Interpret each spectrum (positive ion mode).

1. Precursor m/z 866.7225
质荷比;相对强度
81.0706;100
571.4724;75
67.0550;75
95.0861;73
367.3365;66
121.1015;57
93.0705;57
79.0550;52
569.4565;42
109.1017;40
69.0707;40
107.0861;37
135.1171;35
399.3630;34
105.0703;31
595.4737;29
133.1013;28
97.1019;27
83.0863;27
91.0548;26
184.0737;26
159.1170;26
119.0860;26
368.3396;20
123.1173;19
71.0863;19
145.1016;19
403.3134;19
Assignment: Lipid: TG 52:7 (C55H92O6, [M+NH4]+). Eluted at 919 s.

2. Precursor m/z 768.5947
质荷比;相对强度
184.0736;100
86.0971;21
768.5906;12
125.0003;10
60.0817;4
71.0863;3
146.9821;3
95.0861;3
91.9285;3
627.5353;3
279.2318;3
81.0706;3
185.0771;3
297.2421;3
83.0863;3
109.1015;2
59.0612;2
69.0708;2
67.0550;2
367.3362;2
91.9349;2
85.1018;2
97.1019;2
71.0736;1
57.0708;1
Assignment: Ion formula C44H83NO7P+; adduct and structure open. Class: Glycerophospholipids. Eluted at 832 s.

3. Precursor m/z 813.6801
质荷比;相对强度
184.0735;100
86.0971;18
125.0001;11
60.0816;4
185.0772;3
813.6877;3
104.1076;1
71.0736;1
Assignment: Lipid SM 42:2;O2 (C47H93N2O6P, [M+H]+); chains and positions are not fixed. Eluted at 843 s.

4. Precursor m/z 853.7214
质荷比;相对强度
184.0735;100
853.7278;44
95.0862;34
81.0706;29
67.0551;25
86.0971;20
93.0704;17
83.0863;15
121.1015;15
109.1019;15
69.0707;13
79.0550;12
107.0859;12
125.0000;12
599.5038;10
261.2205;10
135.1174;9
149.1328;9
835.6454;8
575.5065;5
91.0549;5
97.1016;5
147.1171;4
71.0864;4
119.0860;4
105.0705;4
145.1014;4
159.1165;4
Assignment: Formula only (level 4): ion C50H98N2O6P+; adduct uncertain. Eluted at 955 s.

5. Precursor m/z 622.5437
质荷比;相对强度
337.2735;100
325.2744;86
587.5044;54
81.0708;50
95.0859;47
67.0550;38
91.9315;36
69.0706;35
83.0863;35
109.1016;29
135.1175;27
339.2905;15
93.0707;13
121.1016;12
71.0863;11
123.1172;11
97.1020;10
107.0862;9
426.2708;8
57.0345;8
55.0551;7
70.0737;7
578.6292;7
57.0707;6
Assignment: diacylglycerol; DG 17:1_18:2; C38H68O5; [M+NH4]+. Eluted at 803 s.

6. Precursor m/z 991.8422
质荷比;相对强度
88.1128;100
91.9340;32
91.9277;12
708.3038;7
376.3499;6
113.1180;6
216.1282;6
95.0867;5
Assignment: Ion formula C63H111N2O6+; adduct and structure open. This ion alone may not settle the call. Eluted at 980 s.

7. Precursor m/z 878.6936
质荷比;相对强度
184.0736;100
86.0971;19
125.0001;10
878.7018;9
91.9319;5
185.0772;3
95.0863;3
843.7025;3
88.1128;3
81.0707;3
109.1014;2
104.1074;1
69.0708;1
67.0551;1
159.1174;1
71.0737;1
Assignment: Lipid PC O-44:5 (C52H96NO7P, [M+H]+); chains and positions are not fixed. Eluted at 904 s.

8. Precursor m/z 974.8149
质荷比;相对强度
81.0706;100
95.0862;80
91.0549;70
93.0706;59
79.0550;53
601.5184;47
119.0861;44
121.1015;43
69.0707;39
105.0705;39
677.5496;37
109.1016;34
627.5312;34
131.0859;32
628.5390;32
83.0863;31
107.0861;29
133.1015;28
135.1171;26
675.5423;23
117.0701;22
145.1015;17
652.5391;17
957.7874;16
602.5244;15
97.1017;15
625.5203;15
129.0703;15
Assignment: Level 3: TG 60:9 | C63H104O6 | [M+NH4]+. Eluted at 968 s.

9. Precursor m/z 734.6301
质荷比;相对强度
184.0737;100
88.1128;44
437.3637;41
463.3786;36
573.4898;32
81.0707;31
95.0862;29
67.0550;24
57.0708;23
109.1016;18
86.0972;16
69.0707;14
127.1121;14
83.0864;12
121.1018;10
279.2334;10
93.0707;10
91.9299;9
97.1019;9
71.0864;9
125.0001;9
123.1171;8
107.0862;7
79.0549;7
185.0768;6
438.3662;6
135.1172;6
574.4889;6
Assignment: The ion is best explained as C45H84NO6+. Eluted at 882 s.

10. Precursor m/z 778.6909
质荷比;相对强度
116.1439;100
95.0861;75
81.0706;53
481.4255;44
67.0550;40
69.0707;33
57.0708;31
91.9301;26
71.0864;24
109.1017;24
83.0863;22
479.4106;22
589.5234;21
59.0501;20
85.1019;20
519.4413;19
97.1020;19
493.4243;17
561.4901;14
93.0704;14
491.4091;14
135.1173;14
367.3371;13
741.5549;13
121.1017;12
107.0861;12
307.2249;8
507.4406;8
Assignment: Ion formula C48H92NO6+; adduct and structure open. Class: Glycerolipids. Eluted at 938 s.

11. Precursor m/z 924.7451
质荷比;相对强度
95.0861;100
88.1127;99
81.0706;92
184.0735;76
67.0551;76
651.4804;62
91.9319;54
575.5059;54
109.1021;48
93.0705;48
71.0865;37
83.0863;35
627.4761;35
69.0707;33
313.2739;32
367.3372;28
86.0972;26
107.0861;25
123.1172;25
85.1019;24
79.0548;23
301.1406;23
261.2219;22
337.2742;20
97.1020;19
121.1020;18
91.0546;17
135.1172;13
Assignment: Level 3: PC 46:3 | C54H102NO8P | [M+H]+. Eluted at 896 s.

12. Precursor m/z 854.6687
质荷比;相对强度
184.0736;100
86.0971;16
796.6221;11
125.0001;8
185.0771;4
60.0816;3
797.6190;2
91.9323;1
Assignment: Level 4: C49H93NO8P+. Eluted at 827 s.

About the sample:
Species: Homo sapiens
Instrument: Q-Exactive
Study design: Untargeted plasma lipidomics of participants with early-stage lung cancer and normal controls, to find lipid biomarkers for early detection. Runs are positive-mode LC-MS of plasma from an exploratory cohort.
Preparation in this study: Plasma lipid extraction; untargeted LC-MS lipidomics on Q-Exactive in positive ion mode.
Material: plasma
Clinical group: early-stage lung cancer
Method: positive mode LC-MS, Q-Exactive
Dataset: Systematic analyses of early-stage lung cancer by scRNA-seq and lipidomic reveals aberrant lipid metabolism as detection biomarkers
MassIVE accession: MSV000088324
